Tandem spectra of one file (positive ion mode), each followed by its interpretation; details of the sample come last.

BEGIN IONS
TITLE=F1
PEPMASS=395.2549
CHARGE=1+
378.2276 41 C21H32NO5+
360.2173 100 C21H30NO4+
342.2070 9 C21H28NO3+
332.2210 24 C20H30NO3+
314.2112 34 C20H28NO2+
265.1432 11 C15H21O4+
247.1328 47 C15H19O3+
229.1226 94
219.1384 44 C14H19O2+
203.1431 9 C14H19O+
201.1275 70 C14H17O+
201.0912 20 C13H13O2+
175.1124 15 C12H15O+
159.1166 8 C12H15+
151.0751 15 C9H11O2+
145.0647 8 C10H9O+
134.0680 9
133.0651 18 C9H9O+
132.1021 15 C6H14NO2+
125.0961 16 C8H13O+
123.0803 10 C8H11O+
86.0966 38 C5H12N+
END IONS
Ion formula probably C21H35N2O5+. Estimated probability 0.66. Retention time: 217 s.

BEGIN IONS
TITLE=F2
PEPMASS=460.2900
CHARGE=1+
277.2163 15 C18H29O2+
148.0605 87 C5H10NO4+
130.0500 100 C5H8NO3+
102.0551 23 C4H8NO2+
86.0965 4
84.0445 52 C4H6NO+
END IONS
C23H42NO8+; most likely C23H41NO8 as [M+H]+. No structure assigned. Likely class: Carboxylic acids and derivatives. Estimated probability 0.93. Retention time: 205 s.

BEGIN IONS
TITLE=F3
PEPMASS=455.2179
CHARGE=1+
455.2173 4 C25H31N2O6+ (precursor)
279.1700 34 C15H23N2O3+
177.0547 100 C10H9O3+
145.0285 24 C9H5O2+
END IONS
C25H31N2O6+; most likely C25H30N2O6 as [M+H]+. No structure assigned. Likely class: Cinnamic acids and derivatives. Estimated probability 1.00. Retention time: 204 s.
Ranked candidates for C25H30N2O6 [M+H]+: COc1cc(C=CC(=O)NCCCCCNC(=O)C=Cc2ccc(O)c(OC)c2)ccc1O (in silico) (0.21); other (0.79)

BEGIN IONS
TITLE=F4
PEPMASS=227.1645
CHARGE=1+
209.1520 12
195.1383 7 C12H19O2+
177.1275 18 C12H17O+
159.1168 39 C12H15+
149.1325 33 C11H17+
135.1167 53 C10H15+
133.1011 15 C10H13+
131.0855 15 C10H11+
121.1017 11 C9H13+
117.0699 14 C9H9+
111.0805 10 C7H11O+
107.0856 24 C8H11+
100.1123 9
97.0646 13 C6H9O+
95.0855 63 C7H11+
93.0699 53 C7H9+
91.0541 11 C7H7+
90.9767 36
85.0650 8 C5H9O+
83.0858 10 C6H11+
81.0700 100 C6H9+
79.0544 22 C6H7+
END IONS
C13H23O3+; most likely C13H22O3 as [M+H]+. No structure assigned. Estimated probability 0.92. Retention time: 259 s.

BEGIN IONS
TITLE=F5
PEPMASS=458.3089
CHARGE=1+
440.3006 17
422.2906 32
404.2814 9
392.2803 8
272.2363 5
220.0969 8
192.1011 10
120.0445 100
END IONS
No annotation. Retention time: 265 s.

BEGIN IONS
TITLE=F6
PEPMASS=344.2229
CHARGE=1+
344.2250 7 C21H30NO3+ (precursor)
298.2162 4 C20H28NO+
238.1436 4
213.1276 100 C15H17O+
195.1173 7 C15H15+
185.1326 59 C14H17+
185.0968 4 C13H13O+
157.1014 31 C12H13+
145.1009 5 C11H13+
143.0857 57 C11H11+
131.0857 4
129.0700 13 C10H9+
119.0857 8 C9H11+
119.0492 6 C8H7O+
107.0856 28 C8H11+
107.0492 25 C7H7O+
105.0699 14 C8H9+
105.0336 11 C7H5O+
93.0698 4 C7H9+
91.0542 7 C7H7+
86.0966 13 C5H12N+
79.0543 6 C6H7+
END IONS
The ion is C21H30NO3+. Estimated probability 0.93. Retention time: 213 s.

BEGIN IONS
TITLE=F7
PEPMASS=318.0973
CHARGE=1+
318.0948 31 C16H16NO6+ (precursor)
304.0806 25 C15H14NO6+
290.7533 3
286.0708 22 C15H12NO5+
280.0611 3
272.0922 13 C15H14NO4+
268.0611 20 C15H10NO4+
260.0900 5
258.0760 100 C14H12NO4+
240.0659 53 C14H10NO3+
233.1904 4
209.0585 3
202.1069 7
184.0756 19 C12H10NO+
170.0604 12 C11H8NO+
156.0809 15 C11H10N+
156.0310 4
123.1167 5
103.0537 3
91.0543 16 C7H7+
END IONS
C16H16NO6+; most likely C16H15NO6 as [M+H]+. No structure assigned. Estimated probability 0.96. Retention time: 224 s.

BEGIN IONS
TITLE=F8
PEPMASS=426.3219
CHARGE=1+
426.3220 93 C24H44NO5+ (precursor)
408.3125 13 C24H42NO4+
380.3164 100 C23H42NO3+
362.3066 15 C23H40NO2+
295.2261 3
294.2438 4
277.2160 11 C18H29O2+
268.1902 8 C15H26NO3+
250.1804 9 C15H24NO2+
212.1284 3
194.1184 4
132.1019 4 C6H14NO2+
121.1013 3
107.0857 3
86.0966 17 C5H12N+
81.0702 4
END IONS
C24H44NO5+; most likely C24H43NO5 as [M+H]+. No structure assigned. Estimated probability 0.89. Retention time: 264 s.

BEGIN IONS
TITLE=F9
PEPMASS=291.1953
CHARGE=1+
291.1949 100 C18H27O3+ (precursor)
273.1845 76 C18H25O2+
172.0966 19
161.0963 19 C11H13O+
157.1010 19 C12H13+
147.0804 39 C10H11O+
145.1012 38 C11H13+
143.0857 17 C11H11+
135.0804 44 C9H11O+
131.0860 21 C10H11+
121.0648 17 C8H9O+
119.0856 46 C9H11+
117.0698 29 C9H9+
109.0649 19 C7H9O+
107.0856 24 C8H11+
105.0698 20 C8H9+
97.1012 19 C7H13+
95.0855 19 C7H11+
93.0700 22 C7H9+
91.0541 16 C7H7+
81.0701 44 C6H9+
79.0545 27 C6H7+
END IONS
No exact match. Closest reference: FA 18:2;O3 ([M+H-2H2O]+ 293.2111), shifted by -2.0157 (-H2). 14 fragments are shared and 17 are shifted. That gives C18H27O3+. Treat the relationship as a lead only. Retention time: 254 s.

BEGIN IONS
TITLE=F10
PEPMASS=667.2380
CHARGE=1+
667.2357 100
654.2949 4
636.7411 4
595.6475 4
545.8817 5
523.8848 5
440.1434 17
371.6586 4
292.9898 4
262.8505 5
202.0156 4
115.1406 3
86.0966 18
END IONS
Unassigned. Retention time: 212 s.

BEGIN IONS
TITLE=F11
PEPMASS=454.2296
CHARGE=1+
243.1594 34 C13H23O4+
159.1018 100 C8H15O3+
85.0649 21 C5H9O+
END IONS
C19H36NO11+; most likely C19H32O11 as [M+NH4]+. No structure assigned. Estimated probability 0.99. Retention time: 219 s.

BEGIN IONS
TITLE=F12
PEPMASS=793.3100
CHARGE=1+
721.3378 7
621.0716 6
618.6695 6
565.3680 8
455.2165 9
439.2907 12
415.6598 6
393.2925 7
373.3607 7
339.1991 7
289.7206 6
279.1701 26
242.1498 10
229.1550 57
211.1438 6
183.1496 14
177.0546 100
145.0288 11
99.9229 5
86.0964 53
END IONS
No annotation. Retention time: 212 s.

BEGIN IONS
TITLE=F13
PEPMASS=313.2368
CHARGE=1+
295.2253 42 C18H31O3+
277.2156 100 C18H29O2+
195.1380 20 C12H19O2+
173.1172 67
155.1069 30
149.1329 38 C11H17+
147.1169 28 C11H15+
139.1120 29 C9H15O+
135.1171 32 C10H15+
133.1014 27 C10H13+
125.0959 22 C8H13O+
123.1168 21 C9H15+
121.1010 28 C9H13+
111.0805 20 C7H11O+
109.1012 59 C8H13+
107.0855 37 C8H11+
97.1012 24 C7H13+
95.0856 47 C7H11+
93.0700 40 C7H9+
83.0857 27 C6H11+
81.0701 71 C6H9+
79.0544 24 C6H7+
END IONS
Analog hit: FA 18:2;O3 | [M+H-H2O]+ | delta +2.0157 | +H2. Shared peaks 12, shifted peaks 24. Ion formula C18H33O4+. Reads as two more hydrogens (a reduced form). The link is tentative. Retention time: 229 s.

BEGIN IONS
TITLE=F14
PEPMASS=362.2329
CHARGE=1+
362.2338 9 C21H32NO4+ (precursor)
344.2229 8 C21H30NO3+
316.2273 7 C20H30NO2+
231.1381 100 C15H19O2+
213.1275 34 C15H17O+
203.1433 12 C14H19O+
203.1068 3
185.1324 16 C14H17+
185.0963 22 C13H13O+
159.1167 4
159.0804 4 C11H11O+
157.1012 6 C12H13+
143.0856 5 C11H11+
132.1021 3
131.0856 11 C10H11+
129.0699 3
119.0859 7 C9H11+
107.0854 4 C8H11+
105.0701 3
105.0337 6 C7H5O+
91.0542 5 C7H7+
86.0965 17 C5H12N+
END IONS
C21H32NO4+; most likely C21H31NO4 as [M+H]+. No structure assigned. Estimated probability 0.78. Retention time: 203 s.

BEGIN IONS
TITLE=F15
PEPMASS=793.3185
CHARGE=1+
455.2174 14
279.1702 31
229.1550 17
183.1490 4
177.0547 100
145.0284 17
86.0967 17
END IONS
Not annotated. Retention time: 211 s.

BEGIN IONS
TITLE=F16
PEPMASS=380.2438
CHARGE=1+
362.2337 14 C21H32NO4+
344.2219 13 C21H30NO3+
316.2272 9 C20H30NO2+
231.1382 100 C15H19O2+
213.1275 90
203.1431 16 C14H19O+
195.1175 5 C15H15+
185.1326 35 C14H17+
185.0963 32 C13H13O+
159.1166 5 C12H15+
157.1014 10 C12H13+
143.0856 9 C11H11+
132.1023 8 C6H14NO2+
131.0856 10 C10H11+
121.1012 8 C9H13+
119.0856 27 C9H11+
107.0857 8 C8H11+
107.0492 9 C7H7O+
105.0336 18 C7H5O+
91.0542 5 C7H7+
86.0966 25 C5H12N+
79.0544 5 C6H7+
END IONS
C21H34NO5+; most likely C21H33NO5 as [M+H]+. No structure assigned. Estimated probability 0.95. Retention time: 204 s.

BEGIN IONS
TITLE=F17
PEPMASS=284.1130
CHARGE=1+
284.1123 43 C13H18NO6+ (precursor)
270.0970 41 C12H16NO6+
238.1073 21 C12H16NO4+
234.0762 23 C12H12NO4+
224.0919 48 C11H14NO4+
214.0340 3
206.0814 100 C11H12NO3+
182.0450 11 C8H8NO4+
164.0340 12 C8H6NO3+
150.0185 28 C7H4NO3+
140.0344 9 C6H6NO3+
END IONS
C13H18NO6+; most likely C13H17NO6 as [M+H]+. No structure assigned. Estimated probability 0.99. Retention time: 220 s.
Ranked candidates for C13H17NO6 [M+H]+: COC(=O)C1C(=O)C(=CNCC(=O)O)C(=O)CC1(C)C (0.14); other (0.86)

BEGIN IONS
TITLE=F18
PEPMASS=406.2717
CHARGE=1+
293.1866 6 C16H25N2O3+
261.1596 19 C15H21N2O2+
233.1649 58 C14H21N2O+
146.1177 28 C7H16NO2+
120.0808 100 C8H10N+
86.0966 61 C5H12N+
END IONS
C22H36N3O4+; most likely C22H35N3O4 as [M+H]+. No structure assigned. Likely class: Polypeptides. Estimated probability 0.99. Retention time: 208 s.

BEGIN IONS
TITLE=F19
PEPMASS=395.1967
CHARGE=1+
395.1961 4 C23H27N2O4+ (precursor)
219.1494 29 C13H19N2O+
202.1228 12 C13H16NO+
177.0548 100 C10H9O3+
145.0285 26 C9H5O2+
131.0492 13 C9H7O+
END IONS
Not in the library, but it fragments like Diferuloyl putrescine (COc1cc(C=CC(=O)NCCCCNC(=O)C=Cc2ccc(O)c(OC)c2)ccc1O) offset by -46.0055 = -CH2O2. (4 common, 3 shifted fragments) Ion C23H27N2O4+, neutral C23H26N2O4. The scaffold is a hypothesis. Retention time: 225 s.

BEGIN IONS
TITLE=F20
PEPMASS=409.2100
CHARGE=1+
409.2101 4 C24H29N2O4+ (precursor)
233.1650 41 C14H21N2O+
216.1386 5 C14H18NO+
177.0547 100 C10H9O3+
145.0285 29 C9H5O2+
131.0492 12 C9H7O+
86.0964 4 C5H12N+
END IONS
C24H29N2O4+; most likely C24H28N2O4 as [M+H]+. No structure assigned. Likely class: Cinnamic acids and derivatives. Estimated probability 0.99. Retention time: 234 s.
Ranked candidates for C24H28N2O4 [M+H]+: COc1cc(C=CC(=O)NCCCCCNC(=O)C=Cc2ccccc2)ccc1O (in silico) (0.17); COc1cc(C=CC(=O)N(CCCCCN)C(=O)C=Cc2ccccc2)ccc1O (in silico) (0.04); other (0.79)

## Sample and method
Source: Zea mays
Instrument: Q-Exactive
Preparation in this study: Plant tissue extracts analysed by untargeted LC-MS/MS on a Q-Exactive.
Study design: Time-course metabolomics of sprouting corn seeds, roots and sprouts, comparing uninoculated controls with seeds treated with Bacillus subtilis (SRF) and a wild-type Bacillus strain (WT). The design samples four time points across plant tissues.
Material: seed
Treatment: uninoculated control
Time: time point T4
Title: Corn Time Laps II
